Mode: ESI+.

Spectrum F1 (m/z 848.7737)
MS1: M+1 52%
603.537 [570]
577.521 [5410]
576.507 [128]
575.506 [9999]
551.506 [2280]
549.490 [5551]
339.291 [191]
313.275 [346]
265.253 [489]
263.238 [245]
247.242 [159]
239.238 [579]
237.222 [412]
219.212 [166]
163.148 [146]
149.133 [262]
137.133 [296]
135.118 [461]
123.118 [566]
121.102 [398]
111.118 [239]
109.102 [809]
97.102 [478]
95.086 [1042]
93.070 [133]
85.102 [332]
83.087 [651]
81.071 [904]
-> [M+NH4]+ of TG 50:2, C53H98O6 (rule-based lipid annotation). Eluted at 17.6 min. Collision energy 25.
Peak assignments: 81.071: C6H9+; 83.087: C6H11+; 95.086: C7H11+; 97.102: C7H13+; 109.102: C8H13+; 123.118: C9H15+; 135.118: C10H15+; 237.222: C16H29O+

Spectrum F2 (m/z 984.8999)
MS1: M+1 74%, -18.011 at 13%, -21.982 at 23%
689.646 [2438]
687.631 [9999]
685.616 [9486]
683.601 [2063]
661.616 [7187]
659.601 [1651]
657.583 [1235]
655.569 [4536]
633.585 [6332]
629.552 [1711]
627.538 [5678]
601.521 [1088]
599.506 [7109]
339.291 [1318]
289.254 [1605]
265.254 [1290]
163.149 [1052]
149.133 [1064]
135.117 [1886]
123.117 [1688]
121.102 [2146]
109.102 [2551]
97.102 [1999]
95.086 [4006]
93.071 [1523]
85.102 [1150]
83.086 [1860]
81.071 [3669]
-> triacylglycerol; TG 60:4; C63H114O6; [M+NH4]+. Eluted at 17.6 min. Collision energy 25.
Peak assignments: 81.071: C6H9+; 83.086: C6H11+; 85.102: C6H13+; 93.071: C7H9+; 95.086: C7H11+; 97.102: C7H13+; 109.102: C8H13+; 121.102: C9H13+; 123.117: C9H15+; 135.117: C10H15+; 149.133: C11H17+; 163.149: C12H19+; 265.254: C18H33O+; 599.506: C39H67O4+; 627.538: C41H71O4+; 633.585: C41H77O4+; 655.569: C43H75O4+; 659.601: C43H79O4+; 683.601: C45H79O4+

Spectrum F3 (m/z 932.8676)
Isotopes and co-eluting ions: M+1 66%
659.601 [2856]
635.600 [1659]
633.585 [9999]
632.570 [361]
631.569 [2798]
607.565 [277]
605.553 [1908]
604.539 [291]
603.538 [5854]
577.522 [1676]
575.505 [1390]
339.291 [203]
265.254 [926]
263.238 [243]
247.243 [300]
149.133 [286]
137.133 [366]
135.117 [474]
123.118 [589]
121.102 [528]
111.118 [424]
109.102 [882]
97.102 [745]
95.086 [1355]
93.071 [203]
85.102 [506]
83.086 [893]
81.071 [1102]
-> Lipid: TG 56:2 (C59H110O6, [M+NH4]+). Eluted at 17.6 min. Collision energy 25.
Peak assignments: 81.071: C6H9+; 83.086: C6H11+; 85.102: C6H13+; 95.086: C7H11+; 97.102: C7H13+; 109.102: C8H13+; 111.118: C8H15+; 121.102: C9H13+; 123.118: C9H15+; 135.117: C10H15+; 577.522: C37H69O4+; 603.538: C39H71O4+; 631.569: C41H75O4+; 633.585: C41H77O4+; 635.600: C41H79O4+; 659.601: C43H79O4+

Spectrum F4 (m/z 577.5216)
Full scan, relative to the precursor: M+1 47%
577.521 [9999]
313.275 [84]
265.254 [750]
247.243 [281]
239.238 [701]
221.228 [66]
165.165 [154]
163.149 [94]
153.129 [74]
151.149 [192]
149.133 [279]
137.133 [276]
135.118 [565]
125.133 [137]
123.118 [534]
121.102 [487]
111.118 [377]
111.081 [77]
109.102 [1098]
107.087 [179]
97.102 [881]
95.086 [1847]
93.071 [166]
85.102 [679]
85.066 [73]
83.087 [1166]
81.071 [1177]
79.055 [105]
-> Composition C37H69O4+; not identified further. Likely class: Glycerolipids. Eluted at 17.7 min. Collision energy 25.
Peak assignments: 79.055: C6H7+; 81.071: C6H9+; 83.087: C6H11+; 85.102: C6H13+; 93.071: C7H9+; 95.086: C7H11+; 97.102: C7H13+; 107.087: C8H11+; 109.102: C8H13+; 111.081: C7H11O+; 111.118: C8H15+; 121.102: C9H13+; 123.118: C9H15+; 125.133: C9H17+; 135.118: C10H15+; 137.133: C10H17+; 149.133: C11H17+; 151.149: C11H19+; 153.129: C10H17O+; 163.149: C12H19+; 165.165: C12H21+; 239.238: C16H31O+; 313.275: C19H37O3+; 577.521: C37H69O4+ precursor

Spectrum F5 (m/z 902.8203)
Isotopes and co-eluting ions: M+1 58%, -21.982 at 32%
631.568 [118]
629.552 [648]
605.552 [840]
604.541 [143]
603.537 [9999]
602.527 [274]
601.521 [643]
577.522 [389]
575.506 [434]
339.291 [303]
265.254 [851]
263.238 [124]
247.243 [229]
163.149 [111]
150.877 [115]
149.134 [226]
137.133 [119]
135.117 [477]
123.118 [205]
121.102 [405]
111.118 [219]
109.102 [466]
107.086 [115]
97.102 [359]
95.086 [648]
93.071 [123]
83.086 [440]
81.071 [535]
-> Lipid: TG 54:3 (C57H104O6, [M+NH4]+). Eluted at 17.7 min. Collision energy 25.
Peak assignments: 81.071: C6H9+; 83.086: C6H11+; 95.086: C7H11+; 109.102: C8H13+; 121.102: C9H13+; 135.117: C10H15+

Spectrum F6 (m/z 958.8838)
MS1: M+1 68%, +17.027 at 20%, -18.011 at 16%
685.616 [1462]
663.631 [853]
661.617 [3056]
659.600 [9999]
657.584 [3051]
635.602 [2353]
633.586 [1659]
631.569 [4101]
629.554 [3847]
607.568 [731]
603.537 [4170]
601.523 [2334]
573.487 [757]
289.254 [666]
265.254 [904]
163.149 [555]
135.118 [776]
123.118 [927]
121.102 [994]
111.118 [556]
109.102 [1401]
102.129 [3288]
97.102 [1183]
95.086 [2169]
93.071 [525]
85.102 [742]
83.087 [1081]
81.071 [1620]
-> Composition C61H116NO6+; not identified further. Likely class: Glycerolipids. Eluted at 17.7 min. Collision energy 25.
Peak assignments: 81.071: C6H9+; 83.087: C6H11+; 85.102: C6H13+; 93.071: C7H9+; 95.086: C7H11+; 97.102: C7H13+; 109.102: C8H13+; 111.118: C8H15+; 121.102: C9H13+; 123.118: C9H15+; 135.118: C10H15+; 163.149: C12H19+; 265.254: C18H33O+; 601.523: C39H69O4+; 629.554: C41H73O4+; 631.569: C41H75O4+; 633.586: C41H77O4+; 635.602: C41H79O4+; 659.600: C43H79O4+; 661.617: C43H81O4+; 663.631: C43H83O4+; 685.616: C45H81O4+

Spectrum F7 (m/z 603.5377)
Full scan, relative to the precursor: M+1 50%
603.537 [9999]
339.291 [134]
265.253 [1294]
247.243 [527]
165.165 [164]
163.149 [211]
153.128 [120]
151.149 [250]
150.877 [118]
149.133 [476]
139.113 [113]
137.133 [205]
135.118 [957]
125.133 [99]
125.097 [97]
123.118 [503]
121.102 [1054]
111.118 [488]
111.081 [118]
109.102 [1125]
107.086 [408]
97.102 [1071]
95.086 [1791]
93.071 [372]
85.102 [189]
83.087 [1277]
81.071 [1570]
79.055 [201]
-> Ion C39H71O4+, likely [M+H-H2O]+ of C39H72O5; structure open. Likely class: Glycerolipids. Eluted at 17.7 min. Collision energy 25.
Peak assignments: 79.055: C6H7+; 81.071: C6H9+; 83.087: C6H11+; 85.102: C6H13+; 93.071: C7H9+; 95.086: C7H11+; 97.102: C7H13+; 107.086: C8H11+; 109.102: C8H13+; 111.081: C7H11O+; 111.118: C8H15+; 121.102: C9H13+; 123.118: C9H15+; 125.097: C8H13O+; 125.133: C9H17+; 135.118: C10H15+; 137.133: C10H17+; 139.113: C9H15O+; 149.133: C11H17+; 151.149: C11H19+; 153.128: C10H17O+; 163.149: C12H19+; 165.165: C12H21+; 247.243: C18H31+; 603.537: C39H71O4+ precursor

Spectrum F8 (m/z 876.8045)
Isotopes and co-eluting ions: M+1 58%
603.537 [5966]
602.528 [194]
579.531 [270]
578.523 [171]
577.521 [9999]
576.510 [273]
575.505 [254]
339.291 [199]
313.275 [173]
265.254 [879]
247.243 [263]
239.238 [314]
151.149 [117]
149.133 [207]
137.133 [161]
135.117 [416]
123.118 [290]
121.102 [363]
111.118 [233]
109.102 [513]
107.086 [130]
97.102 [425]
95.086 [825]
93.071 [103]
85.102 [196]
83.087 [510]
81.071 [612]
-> Lipid: TG 52:2 (C55H102O6, [M+NH4]+). Only the total of carbons and double bonds is known. Eluted at 17.7 min. Collision energy 25.
Peak assignments: 81.071: C6H9+; 83.087: C6H11+; 95.086: C7H11+; 97.102: C7H13+; 109.102: C8H13+; 135.117: C10H15+

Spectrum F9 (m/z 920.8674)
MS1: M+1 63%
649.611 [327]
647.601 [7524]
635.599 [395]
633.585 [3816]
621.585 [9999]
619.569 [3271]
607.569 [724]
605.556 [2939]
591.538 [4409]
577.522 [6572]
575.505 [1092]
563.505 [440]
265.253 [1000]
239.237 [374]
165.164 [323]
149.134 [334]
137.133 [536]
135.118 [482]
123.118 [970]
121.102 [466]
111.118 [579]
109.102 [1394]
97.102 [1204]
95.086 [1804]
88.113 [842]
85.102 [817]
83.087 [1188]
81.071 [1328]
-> Lipid: TG 55:1 (C58H110O6, [M+NH4]+). Eluted at 17.7 min. Collision energy 25.
Peak assignments: 81.071: C6H9+; 83.087: C6H11+; 85.102: C6H13+; 88.113: C5H14N+; 95.086: C7H11+; 97.102: C7H13+; 109.102: C8H13+; 111.118: C8H15+; 121.102: C9H13+; 123.118: C9H15+; 135.118: C10H15+; 137.133: C10H17+; 577.522: C37H69O4+; 591.538: C38H71O4+; 605.556: C39H73O4+; 607.569: C39H75O4+; 619.569: C40H75O4+; 621.585: C40H77O4+; 633.585: C41H77O4+; 647.601: C42H79O4+

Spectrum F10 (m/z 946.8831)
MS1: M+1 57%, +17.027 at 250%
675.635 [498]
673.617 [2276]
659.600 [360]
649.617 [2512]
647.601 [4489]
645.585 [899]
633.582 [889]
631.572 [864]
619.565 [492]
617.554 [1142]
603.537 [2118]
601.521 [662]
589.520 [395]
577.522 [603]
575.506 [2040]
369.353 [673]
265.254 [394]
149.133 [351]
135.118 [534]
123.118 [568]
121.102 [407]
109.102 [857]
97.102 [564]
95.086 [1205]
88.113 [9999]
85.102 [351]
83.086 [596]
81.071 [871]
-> Composition C60H116NO6+; not identified further. Likely class: Glycerolipids. Eluted at 17.7 min. Collision energy 25.
Peak assignments: 81.071: C6H9+; 83.086: C6H11+; 95.086: C7H11+; 97.102: C7H13+; 109.102: C8H13+; 121.102: C9H13+; 123.118: C9H15+; 135.118: C10H15+; 575.506: C37H67O4+; 577.522: C37H69O4+; 603.537: C39H71O4+; 617.554: C40H73O4+; 631.572: C41H75O4+; 645.585: C42H77O4+; 647.601: C42H79O4+; 649.617: C42H81O4+; 673.617: C44H81O4+; 675.635: C44H83O4+

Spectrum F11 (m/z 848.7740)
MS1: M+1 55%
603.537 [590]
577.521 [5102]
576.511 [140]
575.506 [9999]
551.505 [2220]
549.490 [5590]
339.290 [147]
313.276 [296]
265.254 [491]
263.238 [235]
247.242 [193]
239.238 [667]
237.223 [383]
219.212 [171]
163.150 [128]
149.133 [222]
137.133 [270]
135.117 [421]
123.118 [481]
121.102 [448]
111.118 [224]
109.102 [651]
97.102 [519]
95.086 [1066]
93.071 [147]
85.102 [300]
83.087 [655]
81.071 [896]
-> triacylglycerol; TG 50:2; C53H98O6; [M+NH4]+. Eluted at 17.8 min. Collision energy 25.
Peak assignments: 81.071: C6H9+; 83.087: C6H11+; 95.086: C7H11+; 97.102: C7H13+; 109.102: C8H13+; 121.102: C9H13+; 123.118: C9H15+; 135.117: C10H15+; 239.238: C16H31O+; 549.490: C35H65O4+; 603.537: C39H71O4+

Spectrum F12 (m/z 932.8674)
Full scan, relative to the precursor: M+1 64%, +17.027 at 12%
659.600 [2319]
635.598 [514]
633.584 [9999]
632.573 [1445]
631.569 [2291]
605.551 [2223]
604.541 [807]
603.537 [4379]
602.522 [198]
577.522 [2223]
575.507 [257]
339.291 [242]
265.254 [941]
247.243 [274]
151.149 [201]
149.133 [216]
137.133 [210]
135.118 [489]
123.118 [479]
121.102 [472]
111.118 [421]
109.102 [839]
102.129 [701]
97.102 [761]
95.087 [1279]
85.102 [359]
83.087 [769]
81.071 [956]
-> Lipid: TG 56:2 (C59H110O6, [M+NH4]+). Only the total of carbons and double bonds is known. Eluted at 17.8 min. Collision energy 25.
Peak assignments: 81.071: C6H9+; 83.087: C6H11+; 95.087: C7H11+; 97.102: C7H13+; 102.129: C6H16N+; 109.102: C8H13+; 111.118: C8H15+; 121.102: C9H13+; 123.118: C9H15+; 135.118: C10H15+; 577.522: C37H69O4+; 603.537: C39H71O4+; 631.569: C41H75O4+; 659.600: C43H79O4+

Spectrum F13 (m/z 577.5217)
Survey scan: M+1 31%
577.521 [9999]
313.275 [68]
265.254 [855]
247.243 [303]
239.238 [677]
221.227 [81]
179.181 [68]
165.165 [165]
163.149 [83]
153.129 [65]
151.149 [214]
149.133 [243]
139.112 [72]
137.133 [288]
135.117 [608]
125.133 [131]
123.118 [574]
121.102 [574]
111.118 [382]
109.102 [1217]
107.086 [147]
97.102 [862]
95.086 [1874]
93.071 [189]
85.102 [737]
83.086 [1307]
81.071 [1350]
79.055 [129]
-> Composition C37H69O4+; not identified further. Eluted at 17.8 min. Collision energy 25.
Peak assignments: 79.055: C6H7+; 81.071: C6H9+; 83.086: C6H11+; 85.102: C6H13+; 93.071: C7H9+; 95.086: C7H11+; 97.102: C7H13+; 107.086: C8H11+; 109.102: C8H13+; 111.118: C8H15+; 121.102: C9H13+; 123.118: C9H15+; 125.133: C9H17+; 135.117: C10H15+; 137.133: C10H17+; 149.133: C11H17+; 151.149: C11H19+; 163.149: C12H19+; 165.165: C12H21+; 221.227: C16H29+; 239.238: C16H31O+; 247.243: C18H31+; 577.521: C37H69O4+ precursor

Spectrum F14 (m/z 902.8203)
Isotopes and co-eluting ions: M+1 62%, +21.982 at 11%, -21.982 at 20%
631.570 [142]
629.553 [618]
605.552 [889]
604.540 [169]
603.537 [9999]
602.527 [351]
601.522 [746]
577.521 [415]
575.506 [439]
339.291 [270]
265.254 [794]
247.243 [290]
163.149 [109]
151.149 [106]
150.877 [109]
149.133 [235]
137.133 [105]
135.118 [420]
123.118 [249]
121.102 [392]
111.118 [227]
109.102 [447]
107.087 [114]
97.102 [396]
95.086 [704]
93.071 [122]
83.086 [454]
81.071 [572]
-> triacylglycerol; TG 54:3; C57H104O6; [M+NH4]+. Only the total of carbons and double bonds is known. Eluted at 17.8 min. Collision energy 25.
Peak assignments: 81.071: C6H9+; 83.086: C6H11+; 95.086: C7H11+; 109.102: C8H13+; 135.118: C10H15+; 575.506: C37H67O4+; 601.522: C39H69O4+; 629.553: C41H73O4+

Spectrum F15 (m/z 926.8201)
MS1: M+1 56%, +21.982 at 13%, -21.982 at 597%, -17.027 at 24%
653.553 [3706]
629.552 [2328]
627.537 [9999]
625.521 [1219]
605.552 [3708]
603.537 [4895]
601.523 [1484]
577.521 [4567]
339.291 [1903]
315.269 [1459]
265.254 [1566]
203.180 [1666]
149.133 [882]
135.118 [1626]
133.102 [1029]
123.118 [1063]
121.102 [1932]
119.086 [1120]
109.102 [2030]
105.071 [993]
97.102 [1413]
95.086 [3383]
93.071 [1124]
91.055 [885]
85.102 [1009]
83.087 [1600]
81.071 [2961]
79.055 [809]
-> [M+NH4]+ of TG 56:5, C59H104O6 (rule-based lipid annotation). Eluted at 17.8 min. Collision energy 25.
Peak assignments: 79.055: C6H7+; 81.071: C6H9+; 83.087: C6H11+; 85.102: C6H13+; 91.055: C7H7+; 93.071: C7H9+; 95.086: C7H11+; 97.102: C7H13+; 105.071: C8H9+; 109.102: C8H13+; 119.086: C9H11+; 121.102: C9H13+; 123.118: C9H15+; 133.102: C10H13+; 135.118: C10H15+; 149.133: C11H17+; 203.180: C15H23+; 265.254: C18H33O+; 339.291: C21H39O3+; 601.523: C39H69O4+

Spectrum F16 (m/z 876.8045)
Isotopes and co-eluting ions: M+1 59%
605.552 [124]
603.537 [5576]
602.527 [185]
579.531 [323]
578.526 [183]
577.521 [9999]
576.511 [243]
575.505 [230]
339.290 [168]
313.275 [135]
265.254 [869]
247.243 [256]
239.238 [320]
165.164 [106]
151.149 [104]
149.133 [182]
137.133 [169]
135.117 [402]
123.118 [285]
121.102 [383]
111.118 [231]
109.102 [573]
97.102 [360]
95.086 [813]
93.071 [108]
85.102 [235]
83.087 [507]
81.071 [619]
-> [M+NH4]+ of TG 52:2, C55H102O6 (rule-based lipid annotation). Eluted at 17.8 min. Collision energy 25.
Peak assignments: 81.071: C6H9+; 83.087: C6H11+; 95.086: C7H11+; 109.102: C8H13+; 135.117: C10H15+

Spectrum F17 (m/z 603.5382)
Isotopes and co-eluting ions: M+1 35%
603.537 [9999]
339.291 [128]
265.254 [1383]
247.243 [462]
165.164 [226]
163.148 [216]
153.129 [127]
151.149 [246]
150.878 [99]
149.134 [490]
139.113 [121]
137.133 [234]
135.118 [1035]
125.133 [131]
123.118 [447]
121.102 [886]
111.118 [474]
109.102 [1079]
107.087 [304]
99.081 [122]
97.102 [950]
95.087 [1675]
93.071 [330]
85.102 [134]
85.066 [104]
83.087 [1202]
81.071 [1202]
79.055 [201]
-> Ion C39H71O4+, likely [M+H-H2O]+ of C39H72O5; structure open. Likely class: Glycerolipids. Eluted at 17.8 min. Collision energy 25.
Peak assignments: 79.055: C6H7+; 81.071: C6H9+; 83.087: C6H11+; 85.066: C5H9O+; 85.102: C6H13+; 93.071: C7H9+; 95.087: C7H11+; 97.102: C7H13+; 99.081: C6H11O+; 107.087: C8H11+; 109.102: C8H13+; 111.118: C8H15+; 121.102: C9H13+; 123.118: C9H15+; 125.133: C9H17+; 135.118: C10H15+; 137.133: C10H17+; 139.113: C9H15O+; 149.134: C11H17+; 151.149: C11H19+; 153.129: C10H17O+; 247.243: C18H31+; 603.537: C39H71O4+ precursor

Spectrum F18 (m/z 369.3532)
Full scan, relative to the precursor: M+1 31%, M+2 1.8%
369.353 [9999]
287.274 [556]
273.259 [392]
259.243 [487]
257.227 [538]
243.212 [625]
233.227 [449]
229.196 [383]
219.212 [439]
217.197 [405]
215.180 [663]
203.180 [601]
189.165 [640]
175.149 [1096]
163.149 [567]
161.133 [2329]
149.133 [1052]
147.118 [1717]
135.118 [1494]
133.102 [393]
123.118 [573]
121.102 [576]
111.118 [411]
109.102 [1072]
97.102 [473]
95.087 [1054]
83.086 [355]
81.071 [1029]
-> Composition C27H45+; not identified further. Likely class: Steroids and steroid derivatives. Eluted at 17.8 min. Collision energy 25.
Peak assignments: 81.071: C6H9+; 83.086: C6H11+; 95.087: C7H11+; 97.102: C7H13+; 109.102: C8H13+; 111.118: C8H15+; 121.102: C9H13+; 123.118: C9H15+; 133.102: C10H13+; 135.118: C10H15+; 147.118: C11H15+; 149.133: C11H17+; 161.133: C12H17+; 163.149: C12H19+; 175.149: C13H19+ (C14H26 lost); 189.165: C14H21+ (C13H24 lost); 203.180: C15H23+ (C12H22 lost); 215.180: C16H23+ (C11H22 lost); 217.197: C16H25+ (C11H20 lost); 219.212: C16H27+ (C11H18 lost); 273.259: C20H33+ (C7H12 lost); 369.353: C27H45+ precursor

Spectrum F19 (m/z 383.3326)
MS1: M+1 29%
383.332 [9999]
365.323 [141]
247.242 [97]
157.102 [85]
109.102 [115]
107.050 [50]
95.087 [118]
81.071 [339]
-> Composition C27H43O+; not identified further. Likely class: Steroids and steroid derivatives. Eluted at 17.9 min. Collision energy 25.
Peak assignments: 81.071: C6H9+; 95.087: C7H11+; 107.050: C7H7O+; 109.102: C8H13+; 157.102: C12H13+; 365.323: C27H41+ (H2O lost); 383.332: C27H43O+ precursor

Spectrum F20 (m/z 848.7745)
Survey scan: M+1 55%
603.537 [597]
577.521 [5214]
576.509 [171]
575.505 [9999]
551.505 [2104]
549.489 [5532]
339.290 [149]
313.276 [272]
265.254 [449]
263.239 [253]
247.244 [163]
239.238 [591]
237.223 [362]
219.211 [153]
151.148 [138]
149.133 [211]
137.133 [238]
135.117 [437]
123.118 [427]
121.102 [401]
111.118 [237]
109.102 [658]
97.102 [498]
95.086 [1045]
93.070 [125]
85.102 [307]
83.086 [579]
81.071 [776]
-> [M+NH4]+ of TG 50:2, C53H98O6 (rule-based lipid annotation). Eluted at 17.9 min. Collision energy 25.
Peak assignments: 81.071: C6H9+; 83.086: C6H11+; 95.086: C7H11+; 97.102: C7H13+; 109.102: C8H13+; 121.102: C9H13+; 123.118: C9H15+; 135.117: C10H15+; 239.238: C16H31O+

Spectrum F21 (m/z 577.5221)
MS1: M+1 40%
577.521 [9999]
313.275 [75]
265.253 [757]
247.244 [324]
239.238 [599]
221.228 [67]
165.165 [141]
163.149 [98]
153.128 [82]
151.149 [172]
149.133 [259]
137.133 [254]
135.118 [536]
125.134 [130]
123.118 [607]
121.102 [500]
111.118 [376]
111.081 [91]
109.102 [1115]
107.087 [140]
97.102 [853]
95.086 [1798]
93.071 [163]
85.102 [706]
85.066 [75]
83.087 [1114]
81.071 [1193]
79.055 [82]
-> Composition C37H69O4+; not identified further. Likely class: Glycerolipids. Eluted at 17.9 min. Collision energy 25.
Peak assignments: 79.055: C6H7+; 81.071: C6H9+; 83.087: C6H11+; 85.066: C5H9O+; 85.102: C6H13+; 93.071: C7H9+; 95.086: C7H11+; 97.102: C7H13+; 107.087: C8H11+; 109.102: C8H13+; 111.081: C7H11O+; 111.118: C8H15+; 121.102: C9H13+; 123.118: C9H15+; 125.134: C9H17+; 135.118: C10H15+; 137.133: C10H17+; 149.133: C11H17+; 151.149: C11H19+; 153.128: C10H17O+; 163.149: C12H19+; 165.165: C12H21+; 247.244: C18H31+; 577.521: C37H69O4+ precursor

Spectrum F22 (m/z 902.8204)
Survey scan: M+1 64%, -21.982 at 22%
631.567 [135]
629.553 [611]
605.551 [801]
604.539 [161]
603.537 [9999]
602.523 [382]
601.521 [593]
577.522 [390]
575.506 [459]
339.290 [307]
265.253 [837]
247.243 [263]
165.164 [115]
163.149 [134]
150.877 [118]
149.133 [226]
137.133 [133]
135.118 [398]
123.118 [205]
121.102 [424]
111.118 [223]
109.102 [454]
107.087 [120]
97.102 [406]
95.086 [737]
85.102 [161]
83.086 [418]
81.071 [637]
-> Lipid: TG 54:3 (C57H104O6, [M+NH4]+). Eluted at 17.9 min. Collision energy 25.
Peak assignments: 81.071: C6H9+; 83.086: C6H11+; 95.086: C7H11+; 97.102: C7H13+; 109.102: C8H13+; 121.102: C9H13+; 575.506: C37H67O4+; 629.553: C41H73O4+

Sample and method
MS platform: Thermo Q Exactive Plus Orbitrap
Run type: pooled QC
Method: positive mode, reversed phase C18
Sample: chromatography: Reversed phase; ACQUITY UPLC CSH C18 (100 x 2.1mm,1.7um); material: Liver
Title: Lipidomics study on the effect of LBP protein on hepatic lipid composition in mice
